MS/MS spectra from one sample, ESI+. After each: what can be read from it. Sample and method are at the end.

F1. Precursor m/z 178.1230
91.0542|16[C7H7+ (C4H9NO lost)] 97.9913|7 116.0019|5 119.0491|52[C8H7O+ (C3H9N lost)] 120.0525|6 122.0602|2[C7H8NO+ (C4H8 lost)] 150.0550|22 151.0584|2 161.0959|2[C11H13O+ (NH3 lost)] 178.1226|100[C11H16NO+ precursor]
The ion is C11H16NO+. Confidence 0.96. Retention 3.0 min.

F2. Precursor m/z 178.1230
91.0543|15[C7H7+ (C4H9NO lost)] 95.0491|2[C6H7O+ (C5H9N lost)] 97.9914|4 116.0020|3 119.0492|50[C8H7O+ (C3H9N lost)] 120.0524|5 122.0601|2[C7H8NO+ (C4H8 lost)] 150.0551|24 151.0591|2 178.1227|100[C11H16NO+ precursor]
The ion is C11H16NO+. Confidence 0.96. Retention 2.3 min.

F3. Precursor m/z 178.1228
91.0543|16[C7H7+ (C4H9NO lost)] 97.9914|8 116.0020|6 119.0492|54[C8H7O+ (C3H9N lost)] 119.0856|3[C9H11+ (C2H5NO lost)] 120.0525|5 122.0602|3[C7H8NO+ (C4H8 lost)] 150.0550|25 161.0961|6[C11H13O+ (NH3 lost)] 178.1226|100[C11H16NO+ precursor]
The ion is C11H16NO+. Confidence 0.96. Retention 2.9 min.

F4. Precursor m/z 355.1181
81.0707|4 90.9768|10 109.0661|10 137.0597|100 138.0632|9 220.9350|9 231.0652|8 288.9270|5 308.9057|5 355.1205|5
Not annotated. Retention 3.6 min.

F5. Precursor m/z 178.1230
91.0543|19[C7H7+ (C4H9NO lost)] 97.9913|6 105.0700|6[C8H9+ (C3H7NO lost)] 119.0492|61[C8H7O+ (C3H9N lost)] 120.0525|6 133.0649|9[C9H9O+ (C2H7N lost)] 147.0441|35 150.0550|25 161.0598|22 178.1227|100[C11H16NO+ precursor]
The ion is C11H16NO+. Confidence 0.96. Retention 2.7 min.

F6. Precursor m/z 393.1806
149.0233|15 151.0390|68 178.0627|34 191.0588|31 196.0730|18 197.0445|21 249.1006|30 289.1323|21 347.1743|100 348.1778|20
Not annotated. Retention 2.8 min.

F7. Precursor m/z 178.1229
91.0542|16[C7H7+ (C4H9NO lost)] 95.0491|2[C6H7O+ (C5H9N lost)] 97.9913|5 116.0019|3 119.0491|47[C8H7O+ (C3H9N lost)] 120.0525|5 122.0601|2[C7H8NO+ (C4H8 lost)] 150.0549|22 151.0585|2 178.1226|100[C11H16NO+ precursor]
The ion is C11H16NO+. Confidence 0.96. Retention 2.4 min.

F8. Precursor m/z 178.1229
91.0542|15[C7H7+ (C4H9NO lost)] 95.0490|3[C6H7O+ (C5H9N lost)] 97.9914|5 116.0019|4 119.0492|51[C8H7O+ (C3H9N lost)] 120.0525|5 122.0600|2[C7H8NO+ (C4H8 lost)] 150.0550|22 151.0585|2 178.1226|100[C11H16NO+ precursor]
The ion is C11H16NO+. Confidence 0.96. Retention 2.5 min.

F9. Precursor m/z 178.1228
91.0542|21[C7H7+ (C4H9NO lost)] 97.9913|6 119.0492|47[C8H7O+ (C3H9N lost)] 119.0855|35[C9H11+ (C2H5NO lost)] 120.0525|5 121.0647|19[C8H9O+ (C3H7N lost)] 133.0647|10[C9H9O+ (C2H7N lost)] 150.0550|27 161.0961|72[C11H13O+ (NH3 lost)] 178.1226|100[C11H16NO+ precursor]
The ion is C11H16NO+. Confidence 1.00. Retention 2.8 min.

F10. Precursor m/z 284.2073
83.0500|5[C5H7O+] 89.0608|6[C4H9O2+] 103.0754|100[C5H11O2+] 104.0799|7 121.0661|6[C8H9O+] 129.0559|7[C6H9O3+] 133.0870|4[C6H13O3+] 147.1035|35 197.0145|6 267.1813|8[C12H27O6+ (NH3 lost)]
The ion is C12H30NO6+. Confidence 1.00. Retention 2.2 min.

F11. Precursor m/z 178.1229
91.0543|15[C7H7+ (C4H9NO lost)] 95.0492|2[C6H7O+ (C5H9N lost)] 97.9914|8 116.0019|7 119.0492|47[C8H7O+ (C3H9N lost)] 120.0524|4 122.0602|2[C7H8NO+ (C4H8 lost)] 150.0550|25 151.0586|2 178.1226|100[C11H16NO+ precursor]
The ion is C11H16NO+. Confidence 0.96. Retention 3.4 min.

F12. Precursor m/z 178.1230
91.0542|14[C7H7+ (C4H9NO lost)] 97.9914|10 116.0019|7 119.0492|48[C8H7O+ (C3H9N lost)] 120.0525|5 122.0601|2[C7H8NO+ (C4H8 lost)] 135.0313|2 150.0550|22 151.0586|3 178.1227|100[C11H16NO+ precursor]
The ion is C11H16NO+. Confidence 0.96. Retention 3.7 min.

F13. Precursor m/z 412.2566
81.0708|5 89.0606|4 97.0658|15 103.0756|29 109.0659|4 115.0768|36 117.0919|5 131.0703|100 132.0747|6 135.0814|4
Unassigned. Retention 3.3 min.

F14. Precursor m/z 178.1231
91.0543|14[C7H7+ (C4H9NO lost)] 97.9913|3 116.0020|2 119.0492|48[C8H7O+ (C3H9N lost)] 120.0525|5 122.0603|2[C7H8NO+ (C4H8 lost)] 137.0705|2 150.0551|22 151.0586|2 178.1227|100[C11H16NO+ precursor]
The ion is C11H16NO+. Confidence 0.96. Retention 1.9 min.

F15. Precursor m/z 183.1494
83.0493|10[C5H7O+] 84.0809|3 84.9599|5 85.0649|8[C5H9O+ (C5H10N2 lost)] 100.0757|100[C5H10NO+ (C5H9N lost)] 101.0790|7 113.9638|5 156.1384|75[C9H18NO+ (HCN lost)] 157.1419|10 183.1492|10[C10H19N2O+ precursor]
Likely formula C10H18N2O ([M+H]+, ion C10H19N2O+). Confidence 0.98. Retention 2.9 min.

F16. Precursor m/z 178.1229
88.0217|2 91.0543|15[C7H7+ (C4H9NO lost)] 97.9914|8 116.0019|5 119.0492|49[C8H7O+ (C3H9N lost)] 120.0525|5 122.0600|2[C7H8NO+ (C4H8 lost)] 150.0550|24 151.0584|2 178.1226|100[C11H16NO+ precursor]
The ion is C11H16NO+. Confidence 0.96. Retention 3.1 min.

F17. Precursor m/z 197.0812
91.0544|4[C7H7+] 119.0493|4[C8H7O+ (C2H6O3 lost)] 125.0028|8 125.0598|4[C7H9O2+ (C3H4O2 lost)] 140.0707|16 147.0442|100[C9H7O2+ (CH6O2 lost)] 148.0476|12 151.0755|22[C9H11O2+ (CH2O2 lost)] 178.0497|4 179.0703|20[C10H11O3+ (H2O lost)]
Likely formula C10H12O4 ([M+H]+, ion C10H13O4+). Confidence 0.95. Retention 2.0 min.

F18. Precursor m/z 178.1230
91.0543|14[C7H7+ (C4H9NO lost)] 95.0493|2[C6H7O+ (C5H9N lost)] 97.9914|3 116.0019|3 119.0492|48[C8H7O+ (C3H9N lost)] 120.0526|5 122.0600|3[C7H8NO+ (C4H8 lost)] 150.0551|24 151.0586|2 178.1227|100[C11H16NO+ precursor]
The ion is C11H16NO+. Confidence 0.96. Retention 2.1 min.

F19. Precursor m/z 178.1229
91.0542|14[C7H7+ (C4H9NO lost)] 97.9913|6 116.0018|5 119.0491|49[C8H7O+ (C3H9N lost)] 120.0523|5 122.0600|2[C7H8NO+ (C4H8 lost)] 135.0313|2 150.0550|25 151.0586|3 178.1226|100[C11H16NO+ precursor]
The ion is C11H16NO+. Confidence 0.96. Retention 2.6 min.

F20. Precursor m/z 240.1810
89.0598|3 103.0754|100[C5H11O2+] 104.0787|7 133.0859|2 147.1017|17[C7H15O3+ (C3H11NO2 lost)] 223.1542|11[C10H23O5+ (NH3 lost)]
Best structure, with high confidence: Tetraglyme, COCCOCCOCCOCCOC (C10H22O5, [M+NH4]+). Likely class: Organooxygen compounds. Confidence 0.97. Retention 1.9 min.
Chance of each structure for C10H22O5 [M+NH4]+: Tetraglyme, COCCOCCOCCOCCOC: 0.97; not listed: 0.03

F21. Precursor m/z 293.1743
81.0708|29[C6H9+] 95.0865|33[C7H11+] 107.0864|25[C8H11+] 109.1023|23[C8H13+] 133.1025|25[C10H13+] 229.1616|29 247.1692|51[C16H23O2+ (CH2O2 lost)] 257.1565|21 275.1679|26 293.1771|100[C17H25O4+ precursor]
The ion is C17H25O4+. Confidence 0.94. Retention 3.5 min.

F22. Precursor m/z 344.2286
86.0609|3 89.0598|100[C4H9O2+] 90.0641|7 133.0860|59[C6H13O3+] 134.0910|3 168.1406|8 177.1123|15[C8H17O4+] 178.1175|2 327.2004|28[C14H31O8+ (NH3 lost)] 328.2104|7
Best structure, with high confidence: heptaethylene glycol, OCCOCCOCCOCCOCCOCCOCCO (C14H30O8, [M+NH4]+). Likely class: Organooxygen compounds. Confidence 0.95. Retention 1.8 min.
Chance of each structure for C14H30O8 [M+NH4]+: heptaethylene glycol, OCCOCCOCCOCCOCCOCCOCCO: 0.95; not listed: 0.05

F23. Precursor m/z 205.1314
147.0802|2 166.0500|6 178.1203|70[C9H17NNaO+ (HCN lost)] 179.1237|8 196.1304|2 205.1313|100[C10H18N2NaO+ precursor]
The ion is C10H18N2NaO+. Confidence 0.94. Retention 2.9 min.

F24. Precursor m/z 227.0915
93.0701|9[C7H9+] 121.0649|50[C8H9O+] 140.0469|8 149.0599|19[C9H9O2+ (C2H6O3 lost)] 155.0701|13[C8H11O3+ (C3H4O2 lost)] 163.9405|12 177.0548|100[C10H9O3+ (CH6O2 lost)] 178.0582|12 181.0860|25[C10H13O3+ (CH2O2 lost)] 209.0814|14[C11H13O4+ (H2O lost)]
Likely formula C11H14O5 ([M+H]+, ion C11H15O5+). Confidence 0.95. Retention 2.1 min.

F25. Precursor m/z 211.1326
84.9598|23 93.0699|17[C7H9+] 95.0492|34[C6H7O+] 99.0441|100[C5H7O2+] 109.0649|36[C7H9O+] 123.0434|19[C7H7O2+ (C5H12O lost)] 133.1029|20 135.0804|47[C9H11O+ (C3H8O2 lost)] 153.0932|19 169.1225|21[C10H17O2+ (C2H2O lost)]
The ion is C12H19O3+. Confidence 1.00. Retention 1.8 min.

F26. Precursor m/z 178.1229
91.0543|15[C7H7+ (C4H9NO lost)] 95.0493|3[C6H7O+ (C5H9N lost)] 97.9914|10 116.0019|7 119.0492|47[C8H7O+ (C3H9N lost)] 120.0525|5 135.0312|2 150.0551|24 151.0589|3 178.1227|100[C11H16NO+ precursor]
The ion is C11H16NO+. Confidence 0.96. Retention 3.3 min.

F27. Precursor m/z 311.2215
81.0701|48[C6H9+] 95.0855|50[C7H11+] 107.0867|32[C8H11+] 121.1014|48[C9H13+] 225.0437|76 248.9004|69 266.9116|52 271.1513|61 275.1996|68[C18H27O2+ (2 H2O lost)] 293.2100|100[C18H29O3+ (H2O lost)]
The ion is C18H31O4+. Confidence 1.00. Retention 3.7 min.

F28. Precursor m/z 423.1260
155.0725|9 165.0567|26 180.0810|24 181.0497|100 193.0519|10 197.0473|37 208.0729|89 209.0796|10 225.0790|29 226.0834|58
No annotation. Retention 2.8 min.

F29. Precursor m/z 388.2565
86.0970|4 89.0598|100[C4H9O2+] 91.0470|4 116.1081|4 133.0859|75[C6H13O3+] 134.0902|5 177.1146|23 240.1335|4 340.8280|5 371.2282|31[C16H35O9+ (NH3 lost)]
The ion is C16H38NO9+. Likely class: Organooxygen compounds. Confidence 0.99. Retention 1.9 min.

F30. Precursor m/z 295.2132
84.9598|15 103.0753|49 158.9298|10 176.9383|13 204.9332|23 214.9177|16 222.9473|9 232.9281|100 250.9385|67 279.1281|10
Unknown. Retention 2.6 min.

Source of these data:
Organism or sample type: Zea mays with Bacillus subtilis
Instrument: Q-Exactive
Preparation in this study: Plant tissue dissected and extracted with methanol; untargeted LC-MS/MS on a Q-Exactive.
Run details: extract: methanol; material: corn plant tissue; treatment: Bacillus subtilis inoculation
Title: Corn-Bacillus Interaction V
